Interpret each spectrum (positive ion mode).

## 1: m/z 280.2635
280.2634 100 precursor
81.0701 15 C6H9+
278.2484 11
95.0855 10 C7H11+
67.0547 9 C5H7+
250.2522 8 C17H32N+
262.2238 7
57.0705 7 C4H9+
71.0858 7 C5H11+
96.0888 6
82.0733 5
121.1009 5 C9H13+
93.0698 4 C7H9+
262.2534 4 C18H32N+
260.2371 4
109.1010 4 C8H13+
69.0701 4 C5H9+
122.1045 3
141.1273 3 C9H17O+
244.2145 3
136.1203 3
83.0857 3 C6H11+
79.0542 3 C6H7+
123.1165 3 C9H15+
68.0580 3
110.1044 3
135.1165 3 C10H15+
142.1308 3
ID: Ion formula C18H34NO+; adduct and structure open. (p = 0.97). Retention 4.6 min.

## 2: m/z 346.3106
105.0700 100 C8H9+
346.3107 89 precursor
122.0964 83 C8H12N+
57.0704 10 C4H9+
315.3304 7
ID: Likely formula C23H39NO ([M+H]+, ion C23H40NO+). (p = 0.99). Retention 6.8 min.
Ranked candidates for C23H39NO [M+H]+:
  N-(2-phenylethyl)pentadecanamide, CCCCCCCCCCCCCCC(=O)NCCc1ccccc1: 0.05
  none of these: 0.95

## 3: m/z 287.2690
226.2167 100 C14H28NO+
287.2693 20 precursor
270.2427 12 C16H32NO2+
88.0757 3
ID: Likely formula C16H34N2O2 ([M+H]+, ion C16H35N2O2+). (p = 0.99). Retention 4.2 min.
Ranked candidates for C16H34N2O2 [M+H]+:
  N-[2-(2-hydroxyethylamino)ethyl]dodecanamide, CCCCCCCCCCCC(=O)NCCNCCO: 0.23
  none of these: 0.77

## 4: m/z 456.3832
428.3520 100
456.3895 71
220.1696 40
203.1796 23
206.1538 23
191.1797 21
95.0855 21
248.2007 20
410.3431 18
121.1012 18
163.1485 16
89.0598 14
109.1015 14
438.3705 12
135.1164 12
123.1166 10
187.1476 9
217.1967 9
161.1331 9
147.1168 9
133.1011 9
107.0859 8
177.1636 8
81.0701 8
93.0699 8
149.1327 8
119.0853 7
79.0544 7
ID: Unassigned. Retention 6.6 min.

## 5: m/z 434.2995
434.2998 100 precursor
198.0854 15 C6H13N3NaO3+
417.2711 13 C22H38N2NaO4+
152.0795 13 C5H11N3NaO+
153.0638 10 C5H10N2NaO2+
81.0701 6 C6H9+
284.0918 6
348.8857 6
100.0964 5
157.0492 5 C7H9O4+
89.0442 4
ID: Ion formula C22H41N3NaO4+; adduct and structure open. (p = 0.93). Retention 5.2 min.

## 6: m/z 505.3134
505.3132 100 precursor
149.0597 16 C9H9O2+
89.0597 11
93.0699 10 C7H9+
109.1012 8 C8H13+
475.0232 7
340.8130 7
81.0703 7 C6H9+
77.9908 6
ID: Ion formula C27H46NaO7+; adduct and structure open. This ion alone may not settle the call. (p = 0.96). Retention 5.1 min.

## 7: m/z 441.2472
117.0699 100 C9H9+
143.0855 96 C11H11+
441.2466 74 precursor
201.1277 54 C14H17O+
95.0492 45 C6H7O+
183.1170 22 C14H15+
159.1169 21 C12H15+
155.0856 18 C12H11+
121.0646 17 C8H9O+
157.1020 17 C12H13+
131.0854 17 C10H11+
91.0544 16 C7H7+
79.0544 15 C6H7+
81.0701 15 C6H9+
141.0698 12 C11H9+
93.0699 12 C7H9+
147.0804 11 C10H11O+
128.0623 11 C10H8+•
129.0697 11 C10H9+
105.0701 11 C8H9+
97.1013 11 C7H13+
71.0495 10 C4H7O+
55.0547 10 C4H7+
133.1013 10 C10H13+
67.0547 10 C5H7+
135.0805 9 C9H11O+
119.0856 8 C9H11+
95.0857 8 C7H11+
ID: Best formula C23H36O8 as [M+H]+; not identified further. Retention 4.1 min.

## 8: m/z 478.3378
316.2849 100 C18H38NO3+
60.0449 94 C2H6NO+
478.3379 37 precursor
280.2640 20 C18H34NO+
298.2742 18 C18H36NO2+
81.0701 10 C6H9+
85.0285 9 C4H5O2+
149.0603 9 C9H9O2+
95.0856 8 C7H11+
224.1136 8 C8H18NO6+
97.0284 8 C5H5O2+
358.2961 7 C20H40NO4+
72.0444 6 C3H6NO+
104.0707 6 C4H10NO2+
74.0601 5 C3H8NO+
460.3263 5 C24H46NO7+
83.0859 5 C6H11+
69.0338 5 C4H5O+
69.0703 5 C5H9+
109.1011 5 C8H13+
107.0853 5 C8H11+
204.0871 4 C8H14NO5+
81.0337 4 C5H5O+
262.2562 4
435.6980 4
67.0545 4
119.0854 4
311.9937 4
ID: Ion formula C24H48NO8+; adduct and structure open. Likely class: Sphingolipids. (p = 0.96). Retention 4.4 min.

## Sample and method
Organism: Homo sapiens
MS platform: Q Exactive
Preparation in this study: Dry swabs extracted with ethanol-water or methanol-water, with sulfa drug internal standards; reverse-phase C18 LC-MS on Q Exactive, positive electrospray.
Time: day 25
Method: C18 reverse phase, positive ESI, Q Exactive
Extract: ethanol-water (1:1)
Treatment: bacteriophage therapy with antibiotics
Clinical group: Staphylococcus aureus device infection
Material: skin swab
Data set: Bacteriophage
